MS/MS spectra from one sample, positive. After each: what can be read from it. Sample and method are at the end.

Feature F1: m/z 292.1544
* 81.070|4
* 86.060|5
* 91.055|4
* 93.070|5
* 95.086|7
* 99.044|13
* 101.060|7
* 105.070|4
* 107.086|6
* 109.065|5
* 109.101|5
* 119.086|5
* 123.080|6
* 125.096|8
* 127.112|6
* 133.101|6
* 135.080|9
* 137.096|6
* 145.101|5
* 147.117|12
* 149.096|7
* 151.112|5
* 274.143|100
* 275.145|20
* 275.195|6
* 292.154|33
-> Ion formula C16H22NO4+; adduct and structure open. Retention 192 s.
Fragment ions: 292.154 precursor; 274.143 C16H20NO3+ (H2O lost); 151.112 C10H15O+; 149.096 C10H13O+; 147.117 C11H15+; 145.101 C11H13+; 137.096 C9H13O+; 135.080 C9H11O+; 127.112 C8H15O+; 125.096 C8H13O+; 123.080 C8H11O+; 119.086 C9H11+; 109.101 C8H13+; 109.065 C7H9O+; 107.086 C8H11+; 105.070 C8H9+; 101.060 C5H9O2+; 99.044 C5H7O2+; 95.086 C7H11+; 93.070 C7H9+; 91.055 C7H7+; 86.060 C4H8NO+; 81.070 C6H9+

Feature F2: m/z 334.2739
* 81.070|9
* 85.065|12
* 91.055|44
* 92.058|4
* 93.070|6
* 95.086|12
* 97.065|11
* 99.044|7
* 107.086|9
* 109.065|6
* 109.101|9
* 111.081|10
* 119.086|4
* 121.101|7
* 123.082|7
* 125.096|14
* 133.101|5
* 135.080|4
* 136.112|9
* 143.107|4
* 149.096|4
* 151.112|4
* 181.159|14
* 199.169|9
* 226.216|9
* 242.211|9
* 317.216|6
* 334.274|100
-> Ion formula C21H36NO2+; adduct and structure open. Retention 201 s.
Fragment ions: 334.274 precursor; 242.211 C14H28NO2+ (C7H8 lost); 226.216 C14H28NO+; 199.169 C12H23O2+; 181.159 C12H21O+; 151.112 C10H15O+; 149.096 C10H13O+; 143.107 C8H15O2+; 136.112 C9H14N+; 135.080 C9H11O+; 125.096 C8H13O+; 121.101 C9H13+; 119.086 C9H11+; 111.081 C7H11O+; 109.101 C8H13+; 109.065 C7H9O+; 107.086 C8H11+; 99.044 C5H7O2+; 97.065 C6H9O+; 95.086 C7H11+; 93.070 C7H9+; 91.055 C7H7+; 85.065 C5H9O+; 81.070 C6H9+

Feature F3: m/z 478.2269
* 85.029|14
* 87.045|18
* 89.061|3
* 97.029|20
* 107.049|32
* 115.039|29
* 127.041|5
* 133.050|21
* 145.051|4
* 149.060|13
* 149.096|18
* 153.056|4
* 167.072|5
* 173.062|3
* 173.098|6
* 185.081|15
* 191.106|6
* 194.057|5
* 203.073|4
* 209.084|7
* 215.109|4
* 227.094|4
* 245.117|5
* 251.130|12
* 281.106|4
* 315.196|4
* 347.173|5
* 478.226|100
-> Ion formula C21H36NO11+; adduct and structure open. Likely class: Fatty Acyls. Retention 118 s.
Fragment ions: 478.226 precursor; 347.173 C19H25NO5+•; 315.196 C20H27O3+; 251.130 C17H17NO+•; 245.117 C15H17O3+; 227.094 C14H13NO2+•; 209.084 C14H11NO+•; 203.073 C15H9N+•; 194.057 C10H10O4+•; 191.106 C12H15O2+; 185.081 C9H13O4+; 167.072 C12H9N+•; 149.096 C10H13O+; 149.060 C9H9O2+; 133.050 C5H9O4+; 115.039 C5H7O3+; 107.049 C7H7O+; 97.029 C5H5O2+; 87.045 C4H7O2+; 85.029 C4H5O2+

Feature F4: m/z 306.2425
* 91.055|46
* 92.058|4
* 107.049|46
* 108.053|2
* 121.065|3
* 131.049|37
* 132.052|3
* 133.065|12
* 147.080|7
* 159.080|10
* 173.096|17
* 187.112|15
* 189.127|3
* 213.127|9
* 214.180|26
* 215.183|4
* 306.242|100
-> Likely formula C19H32NO2 ([M]+, ion C19H32NO2+). Retention 198 s.
Candidates for C19H32NO2 [M]+, with the chance of each: C[N+](C)(CCCCCCCCCC(=O)O)Cc1ccccc1 (in silico) 14%; something else 86%
Fragment ions: 306.242 precursor; 214.180 C12H24NO2+ (C7H8 lost); 189.127 C13H17O+; 159.080 C11H11O+; 147.080 C10H11O+; 133.065 C9H9O+; 131.049 C9H7O+; 121.065 C8H9O+; 107.049 C7H7O+; 91.055 C7H7+

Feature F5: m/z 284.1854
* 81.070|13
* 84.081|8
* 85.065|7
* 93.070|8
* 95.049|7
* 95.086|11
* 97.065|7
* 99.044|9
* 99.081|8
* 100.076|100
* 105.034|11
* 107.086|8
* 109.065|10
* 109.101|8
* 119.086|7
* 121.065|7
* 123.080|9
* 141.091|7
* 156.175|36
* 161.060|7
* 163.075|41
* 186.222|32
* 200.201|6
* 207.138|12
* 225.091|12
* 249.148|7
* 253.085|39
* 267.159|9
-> Ion formula C15H26NO4+; adduct and structure open. Retention 227 s.
Fragment ions: 267.159 C15H23O4+ (NH3 lost); 249.148 C15H21O3+ (H2O + NH3 lost); 207.138 C13H19O2+ (C2H7NO2 lost); 200.201 C12H26NO+ (C3O3 lost); 156.175 C10H22N+; 141.091 C8H13O2+; 123.080 C8H11O+; 121.065 C8H9O+; 119.086 C9H11+; 109.101 C8H13+; 109.065 C7H9O+; 107.086 C8H11+; 105.034 C7H5O+; 99.081 C6H11O+; 99.044 C5H7O2+; 97.065 C6H9O+; 95.086 C7H11+; 95.049 C6H7O+; 93.070 C7H9+; 85.065 C5H9O+; 81.070 C6H9+

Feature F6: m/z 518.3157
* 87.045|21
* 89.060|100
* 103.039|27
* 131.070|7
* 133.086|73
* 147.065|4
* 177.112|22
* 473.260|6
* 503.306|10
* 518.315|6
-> Likely formula C22H44O12 ([M+NH4]+, ion C22H48NO12+). Retention 138 s.
Candidates for C22H44O12 [M+NH4]+, with the chance of each: CCOC(=O)COCCOCCOCCOCCOCCOCCOCCOCCOCCO (in silico) 20%; COC(=O)CCOCCOCCOCCOCCOCCOCCOCCOCCOCCO 3%; something else 77%
Fragment ions: 518.315 precursor; 473.260 C20H41O12+ (C2H7N lost); 177.112 C8H17O4+; 147.065 C6H11O4+; 131.070 C6H11O3+; 103.039 C4H7O3+; 89.060 C4H9O2+; 87.045 C4H7O2+

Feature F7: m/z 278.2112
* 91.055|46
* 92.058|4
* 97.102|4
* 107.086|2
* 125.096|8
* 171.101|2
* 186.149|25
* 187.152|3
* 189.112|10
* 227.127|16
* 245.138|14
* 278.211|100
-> Likely formula C17H28NO2 ([M]+, ion C17H28NO2+). Retention 160 s.
Candidates for C17H28NO2 [M]+, with the chance of each: C[N+](C)(CCCCCCCC(=O)O)Cc1ccccc1 (in silico) 20%; something else 80%
Fragment ions: 278.211 precursor; 186.149 C10H20NO2+ (C7H8 lost); 125.096 C8H13O+; 107.086 C8H11+; 97.102 C7H13+; 91.055 C7H7+

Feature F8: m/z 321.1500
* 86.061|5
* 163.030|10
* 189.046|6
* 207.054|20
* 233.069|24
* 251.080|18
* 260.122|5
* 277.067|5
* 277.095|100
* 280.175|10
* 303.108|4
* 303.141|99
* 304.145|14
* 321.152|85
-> Unassigned. Retention 62 s.

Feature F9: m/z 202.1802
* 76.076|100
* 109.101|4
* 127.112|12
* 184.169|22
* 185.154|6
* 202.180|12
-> Level 3: related to the [M+H]+ ion of Lauric isopropanolamide, CCCCCCCCCCCC(=O)NCC(C)O, with -C4H8 (-56.0626 Da). So [M+H]+ of C11H23NO2. Suggests C4H8 fewer (shorter chain). Treat the relationship as a lead only. Retention 213 s.
Fragment ions: 202.180 precursor; 185.154 C11H21O2+ (NH3 lost); 184.169 C11H22NO+ (H2O lost); 127.112 C8H15O+ (C3H9NO lost); 109.101 C8H13+ (C3H11NO2 lost); 76.076 C3H10NO+

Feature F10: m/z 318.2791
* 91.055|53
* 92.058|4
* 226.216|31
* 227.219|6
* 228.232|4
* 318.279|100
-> Ion formula C21H36NO+; adduct and structure open. Likely class: Benzene and substituted derivatives. Retention 247 s.
Fragment ions: 318.279 precursor; 228.232 C14H30NO+ (C7H6 lost); 226.216 C14H28NO+ (C7H8 lost); 91.055 C7H7+

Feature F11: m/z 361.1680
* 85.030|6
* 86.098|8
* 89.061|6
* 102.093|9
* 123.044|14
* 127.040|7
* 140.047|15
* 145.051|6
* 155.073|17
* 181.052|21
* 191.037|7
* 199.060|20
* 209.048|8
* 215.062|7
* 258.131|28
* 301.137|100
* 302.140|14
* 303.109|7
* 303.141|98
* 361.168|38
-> No annotation. Retention 47 s.

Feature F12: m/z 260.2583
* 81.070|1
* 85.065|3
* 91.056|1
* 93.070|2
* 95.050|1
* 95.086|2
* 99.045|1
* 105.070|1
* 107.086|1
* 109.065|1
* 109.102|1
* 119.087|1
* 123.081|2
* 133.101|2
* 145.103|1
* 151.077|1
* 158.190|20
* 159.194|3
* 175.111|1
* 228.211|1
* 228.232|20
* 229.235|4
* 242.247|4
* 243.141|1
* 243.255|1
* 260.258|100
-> Likely formula C15H33NO2 ([M+H]+, ion C15H34NO2+). Retention 194 s.
Candidates for C15H33NO2 [M+H]+, with the chance of each: 2-(decylamino)-2-ethylpropane-1,3-diol, CCCCCCCCCCNC(CC)(CO)CO 42%; something else 58%
Fragment ions: 260.258 precursor; 242.247 C15H32NO+ (H2O lost); 228.232 C14H30NO+ (CH4O lost); 158.190 C10H24N+; 107.086 C8H11+; 95.086 C7H11+; 93.070 C7H9+; 85.065 C5H9O+; 81.070 C6H9+

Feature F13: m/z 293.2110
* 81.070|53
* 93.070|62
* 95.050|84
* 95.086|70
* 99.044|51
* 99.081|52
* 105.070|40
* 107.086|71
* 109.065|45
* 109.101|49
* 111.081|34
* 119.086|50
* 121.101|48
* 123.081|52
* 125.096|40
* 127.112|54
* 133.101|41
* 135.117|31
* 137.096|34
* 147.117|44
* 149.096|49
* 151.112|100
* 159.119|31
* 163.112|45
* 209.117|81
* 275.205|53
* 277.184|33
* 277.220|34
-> Unknown. Retention 246 s.

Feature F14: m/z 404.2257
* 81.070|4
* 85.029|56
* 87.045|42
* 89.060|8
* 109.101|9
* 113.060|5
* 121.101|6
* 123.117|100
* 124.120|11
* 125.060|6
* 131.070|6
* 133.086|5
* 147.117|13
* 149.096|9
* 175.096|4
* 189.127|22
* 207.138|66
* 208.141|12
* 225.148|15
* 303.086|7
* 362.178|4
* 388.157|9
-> Likely formula C19H30O8 ([M+NH4]+, ion C19H34NO8+). Retention 117 s.
Candidates for C19H30O8 [M+NH4]+, with the chance of each: CC(=O)C=C(O)C1=C(C)CC(OC2OC(CO)C(O)C(O)C2O)CC1(C)C 23%; CC(=O)C=CC12OC1(C)CC(OC1OC(CO)C(O)C(O)C1O)CC2(C)C 8%; Sonchuionoside C, CC(=O)C=CC1=C(C)C(O)C(OC2OC(CO)C(O)C(O)C2O)CC1(C)C 6%; Citroside A, CC(=O)C=C=C1C(C)(C)CC(O)CC1(C)OC1OC(CO)C(O)C(O)C1O 4%; something else 59%
Fragment ions: 225.148 C13H21O3+; 207.138 C13H19O2+; 189.127 C13H17O+; 175.096 C8H15O4+; 149.096 C10H13O+; 147.117 C11H15+; 131.070 C6H11O3+; 125.060 C7H9O2+; 123.117 C9H15+; 121.101 C9H13+; 113.060 C6H9O2+; 109.101 C8H13+; 89.060 C4H9O2+; 87.045 C4H7O2+; 85.029 C4H5O2+; 81.070 C6H9+

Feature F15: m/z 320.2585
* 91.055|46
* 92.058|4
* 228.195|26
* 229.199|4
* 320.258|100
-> Likely formula C20H34NO2 ([M]+, ion C20H34NO2+). Retention 215 s.
Candidates for C20H34NO2 [M]+, with the chance of each: C[N+](C)(CCCCCCCCCCC(=O)O)Cc1ccccc1 (in silico) 21%; something else 79%
Fragment ions: 320.258 precursor; 228.195 C13H26NO2+ (C7H8 lost); 91.055 C7H7+

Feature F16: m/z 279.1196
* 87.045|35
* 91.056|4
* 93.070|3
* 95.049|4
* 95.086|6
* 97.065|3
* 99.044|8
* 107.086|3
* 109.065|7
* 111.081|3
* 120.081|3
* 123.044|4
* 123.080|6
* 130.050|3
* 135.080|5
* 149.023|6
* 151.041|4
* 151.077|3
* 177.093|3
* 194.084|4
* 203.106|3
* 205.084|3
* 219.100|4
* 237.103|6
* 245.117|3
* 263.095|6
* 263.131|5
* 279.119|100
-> Ion formula C13H20NaO5+; adduct and structure open. This ion alone may not settle the call. Retention 122 s.
Fragment ions: 279.119 precursor; 219.100 C11H16NaO3+ (C2H4O2 lost); 205.084 C10H14NaO3+ (C3H6O2 lost); 203.106 C13H15O2+ (H5NaO3 lost); 149.023 C8H5O3+; 135.080 C9H11O+; 123.080 C8H11O+; 123.044 C7H7O2+; 111.081 C7H11O+; 109.065 C7H9O+; 107.086 C8H11+; 99.044 C5H7O2+; 97.065 C6H9O+; 95.086 C7H11+; 95.049 C6H7O+; 93.070 C7H9+; 87.045 C4H7O2+

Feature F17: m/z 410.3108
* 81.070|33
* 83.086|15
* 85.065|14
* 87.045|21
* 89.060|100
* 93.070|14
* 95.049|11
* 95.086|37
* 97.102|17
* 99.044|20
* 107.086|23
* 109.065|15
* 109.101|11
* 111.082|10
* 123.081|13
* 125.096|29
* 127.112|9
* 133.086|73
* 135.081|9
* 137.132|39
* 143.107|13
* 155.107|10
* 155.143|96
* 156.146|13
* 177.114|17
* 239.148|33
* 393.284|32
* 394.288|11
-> Best ion formula, uncertain: C20H44NO7+. This ion alone may not settle the call. Retention 236 s.
Fragment ions: 393.284 C20H41O7+ (NH3 lost); 239.148 C10H23O6+; 177.114 C11H15NO+•; 155.143 C10H19O+; 155.107 C9H15O2+; 143.107 C8H15O2+; 137.132 C10H17+; 135.081 C9H11O+; 127.112 C8H15O+; 125.096 C8H13O+; 123.081 C8H11O+; 109.101 C8H13+; 109.065 C7H9O+; 107.086 C8H11+; 99.044 C5H7O2+; 97.102 C7H13+; 95.086 C7H11+; 95.049 C6H7O+; 93.070 C7H9+; 89.060 C4H9O2+; 87.045 C4H7O2+; 85.065 C5H9O+; 83.086 C6H11+; 81.070 C6H9+

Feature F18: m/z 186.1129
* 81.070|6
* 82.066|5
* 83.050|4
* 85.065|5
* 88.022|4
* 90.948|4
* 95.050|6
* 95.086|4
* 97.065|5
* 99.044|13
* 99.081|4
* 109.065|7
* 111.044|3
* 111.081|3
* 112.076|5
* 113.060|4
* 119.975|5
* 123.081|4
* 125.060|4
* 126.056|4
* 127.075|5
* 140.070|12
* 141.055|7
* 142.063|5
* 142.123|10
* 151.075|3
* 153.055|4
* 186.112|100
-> Ion formula C9H16NO3+; adduct and structure open. Retention 32 s.
Fragment ions: 186.112 precursor; 151.075 C9H11O2+ (H2O + NH3 lost); 141.055 C7H9O3+ (C2H7N lost); 127.075 C7H11O2+ (C2H5NO lost); 125.060 C7H9O2+ (C2H7NO lost); 123.081 C8H11O+ (CH5NO2 lost); 113.060 C6H9O2+ (C3H7NO lost); 111.081 C7H11O+ (C2H5NO2 lost); 111.044 C6H7O2+ (C3H9NO lost); 109.065 C7H9O+ (C2H7NO2 lost); 99.081 C6H11O+ (C3H5NO2 lost); 99.044 C5H7O2+ (C4H9NO lost); 97.065 C6H9O+ (C3H7NO2 lost); 95.086 C7H11+ (C2H5NO3 lost); 95.050 C6H7O+ (C3H9NO2 lost); 85.065 C5H9O+; 83.050 C5H7O+; 81.070 C6H9+

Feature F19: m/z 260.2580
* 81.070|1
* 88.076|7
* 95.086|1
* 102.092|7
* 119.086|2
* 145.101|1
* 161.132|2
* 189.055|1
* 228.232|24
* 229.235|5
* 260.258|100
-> Ion formula C15H34NO2+; adduct and structure open. Likely class: Fatty Acyls. Retention 245 s.
Fragment ions: 260.258 precursor; 228.232 C14H30NO+ (CH4O lost); 95.086 C7H11+; 81.070 C6H9+

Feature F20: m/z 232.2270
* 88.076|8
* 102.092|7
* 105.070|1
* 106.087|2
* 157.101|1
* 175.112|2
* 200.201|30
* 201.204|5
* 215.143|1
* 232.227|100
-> Ion formula C13H30NO2+; adduct and structure open. Retention 198 s.
Fragment ions: 232.227 precursor; 200.201 C12H26NO+ (CH4O lost)

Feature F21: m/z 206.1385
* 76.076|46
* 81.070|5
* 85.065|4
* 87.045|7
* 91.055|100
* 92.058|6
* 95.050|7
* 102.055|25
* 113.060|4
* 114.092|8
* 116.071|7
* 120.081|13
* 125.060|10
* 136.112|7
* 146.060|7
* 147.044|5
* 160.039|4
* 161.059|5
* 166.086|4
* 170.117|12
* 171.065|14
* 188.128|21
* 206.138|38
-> Ion formula C9H20NO4+; adduct and structure open. Retention 36 s.
Fragment ions: 206.138 precursor; 188.128 C9H18NO3+ (H2O lost); 170.117 C9H16NO2+ (2 H2O lost); 125.060 C7H9O2+ (C2H11NO2 lost); 120.081 C8H10N+ (CH10O4 lost); 116.071 C5H10NO2+ (C4H10O2 lost); 114.092 C6H12NO+ (C3H8O3 lost); 113.060 C6H9O2+ (C3H11NO2 lost); 102.055 C4H8NO2+; 95.050 C6H7O+; 91.055 C7H7+; 87.045 C4H7O2+; 85.065 C5H9O+; 81.070 C6H9+; 76.076 C3H10NO+

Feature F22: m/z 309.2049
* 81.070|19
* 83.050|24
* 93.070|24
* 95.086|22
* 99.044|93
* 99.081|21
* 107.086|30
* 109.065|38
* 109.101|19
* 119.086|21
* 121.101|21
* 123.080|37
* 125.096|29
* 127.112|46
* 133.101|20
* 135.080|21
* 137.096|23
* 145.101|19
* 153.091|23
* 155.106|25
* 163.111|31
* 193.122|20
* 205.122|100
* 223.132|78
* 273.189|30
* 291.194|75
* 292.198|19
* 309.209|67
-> Unassigned. Retention 222 s.

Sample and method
Listed for the study as a whole: Homo sapiens, environmental samples
Instrument: Orbitrap (Q-Exactive)
Study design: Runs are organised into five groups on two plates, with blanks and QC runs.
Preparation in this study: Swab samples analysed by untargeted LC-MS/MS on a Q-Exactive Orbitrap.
Material: swab
